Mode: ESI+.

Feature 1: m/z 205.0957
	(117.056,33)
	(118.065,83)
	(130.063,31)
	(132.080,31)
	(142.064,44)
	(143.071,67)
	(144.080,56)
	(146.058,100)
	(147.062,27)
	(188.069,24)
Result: Tentative: Tryptophan (C11H12N2O2, [M+H]+), NC(Cc1c[nH]c2ccccc12)C(=O)O, or a close isomer. Class: Organoheterocyclic compounds > Indoles and derivatives. Observed at 0.7 min.
Peaks:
- 188.069 = C11H10NO2+
- 146.058 = C9H8NO+
- 144.080 = C10H10N+
- 142.064 = C10H8N+
- 132.080 = C9H10N+
- 130.063 = C9H8N+
- 118.065 = C8H8N+

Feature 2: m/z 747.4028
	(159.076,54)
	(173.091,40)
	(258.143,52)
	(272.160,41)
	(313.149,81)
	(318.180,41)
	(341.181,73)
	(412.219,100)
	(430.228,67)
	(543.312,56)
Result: C35H55N8O10+; most likely C35H54N8O10 as [M+H]+. No structure assigned. Confidence 0.96. Observed at 4.8 min.
Peaks:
- 318.180 = C17H24N3O3+
- 173.091 = C7H13N2O3+
- 159.076 = C6H11N2O3+

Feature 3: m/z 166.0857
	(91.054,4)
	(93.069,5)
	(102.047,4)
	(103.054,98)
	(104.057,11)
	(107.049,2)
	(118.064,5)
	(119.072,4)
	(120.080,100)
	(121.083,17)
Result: Phenylalanine, NC(Cc1ccccc1)C(=O)O; C9H11NO2, [M+H]+. No standard was run. Confidence 0.92. Observed at 0.5 min.
Possible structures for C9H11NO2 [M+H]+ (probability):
- Phenylalanine, NC(Cc1ccccc1)C(=O)O: 92%
- other: 8%
Peaks:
- 118.064 = C8H8N+
- 103.054 = C8H7+
- 93.069 = C7H9+ (piece *Cc1ccccc1)
- 91.054 = C7H7+ benzyl/tropylium

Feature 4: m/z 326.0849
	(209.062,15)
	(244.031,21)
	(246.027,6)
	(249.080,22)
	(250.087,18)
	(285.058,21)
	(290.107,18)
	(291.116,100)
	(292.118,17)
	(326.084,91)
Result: Neutral formula C18H13ClFN3 ([M+H]+); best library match Midazolam, SMILES Cc1ncc2n1-c1ccc(Cl)cc1C(c1ccccc1F)=NC2. Observed at 5.0 min.
Peaks:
- 326.084 = C18H14ClFN3+ (precursor)
- 290.107 = C18H13FN3+
- 285.058 = C16H11ClFN2+
- 249.080 = C16H10FN2+
- 244.031 = C14H8ClFN+

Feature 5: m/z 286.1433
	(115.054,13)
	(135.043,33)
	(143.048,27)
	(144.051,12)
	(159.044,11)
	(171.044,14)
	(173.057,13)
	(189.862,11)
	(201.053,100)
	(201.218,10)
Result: Ion formula C17H20NO3+; adduct and structure open. Class: Benzodioxoles. Confidence 1.00. Observed at 7.4 min.
Peaks:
- 201.053 = C12H9O3+
- 171.044 = C11H7O2+
- 159.044 = C10H7O2+
- 143.048 = C10H7O+
- 135.043 = C8H7O2+
- 115.054 = C9H7+

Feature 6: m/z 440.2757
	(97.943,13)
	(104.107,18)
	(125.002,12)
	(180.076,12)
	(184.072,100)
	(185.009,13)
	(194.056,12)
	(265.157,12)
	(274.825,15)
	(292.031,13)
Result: lysophosphatidylcholine; LPC 12:0; C20H42NO7P; [M+H]+. Observed at 7.1 min.
Peaks:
- 194.056 = C6H13NO4P+
- 184.072 = C5H15NO4P+
- 104.107 = C5H14NO+

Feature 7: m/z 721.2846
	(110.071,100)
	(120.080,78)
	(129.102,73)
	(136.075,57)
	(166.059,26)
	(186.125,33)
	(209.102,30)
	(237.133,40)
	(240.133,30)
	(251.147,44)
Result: Unknown. Observed at 7.0 min.

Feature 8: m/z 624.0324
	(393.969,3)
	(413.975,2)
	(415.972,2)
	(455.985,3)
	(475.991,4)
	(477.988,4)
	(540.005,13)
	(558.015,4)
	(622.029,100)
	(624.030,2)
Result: Unassigned. Observed at 3.3 min.

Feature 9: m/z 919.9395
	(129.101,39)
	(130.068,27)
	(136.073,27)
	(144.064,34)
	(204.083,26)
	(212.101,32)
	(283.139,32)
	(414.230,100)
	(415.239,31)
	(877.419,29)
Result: No confident match or formula. Observed at 5.0 min.

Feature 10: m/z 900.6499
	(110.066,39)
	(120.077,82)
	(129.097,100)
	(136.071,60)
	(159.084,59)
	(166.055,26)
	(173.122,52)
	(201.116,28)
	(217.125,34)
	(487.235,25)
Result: Unassigned. Observed at 6.8 min.

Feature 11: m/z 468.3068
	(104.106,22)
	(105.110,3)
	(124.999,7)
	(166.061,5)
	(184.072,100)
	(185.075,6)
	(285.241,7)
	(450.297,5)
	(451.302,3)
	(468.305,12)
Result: Level 3: LPC 14:0 | C22H46NO7P | [M+H]+. Observed at 7.9 min.
Peaks:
- 468.305 = C22H47NO7P+ (precursor)
- 450.297 = C22H45NO6P+
- 285.241 = C17H33O3+
- 184.072 = C5H15NO4P+
- 166.061 = C5H13NO3P+
- 124.999 = C2H6O4P+
- 104.106 = C5H14NO+

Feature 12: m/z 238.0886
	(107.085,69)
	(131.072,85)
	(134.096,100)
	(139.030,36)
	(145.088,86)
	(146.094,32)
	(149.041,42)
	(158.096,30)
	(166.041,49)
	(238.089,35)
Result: C12H16NO2S+; most likely C12H15NO2S as [M+H]+. No structure assigned. Class: Carboxylic acids and derivatives. Confidence 0.95. Observed at 4.2 min.
Possible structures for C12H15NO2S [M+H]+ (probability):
- 2-(3,4-dimethylphenyl)-1,3-thiazolidine-4-carboxylic acid, Cc1ccc(C2NC(C(=O)O)CS2)cc1C: 16%
- 2-(3,5-dimethylphenyl)-1,3-thiazolidine-4-carboxylic acid, Cc1cc(C)cc(C2NC(C(=O)O)CS2)c1: 16%
- other: 68%
Peaks:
- 238.089 = C12H16NO2S+ (precursor)
- 158.096 = C11H12N+
- 149.041 = C9H9S+
- 146.094 = C10H12N+
- 134.096 = C9H12N+
- 107.085 = C8H11+

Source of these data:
Organism or sample type: Homo sapiens
Mass spectrometer: maXis
Method: aqueous extract, maXis
Material: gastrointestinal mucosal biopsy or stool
Dataset: Human dataset
Tags: Human, Gastrointestinal tract
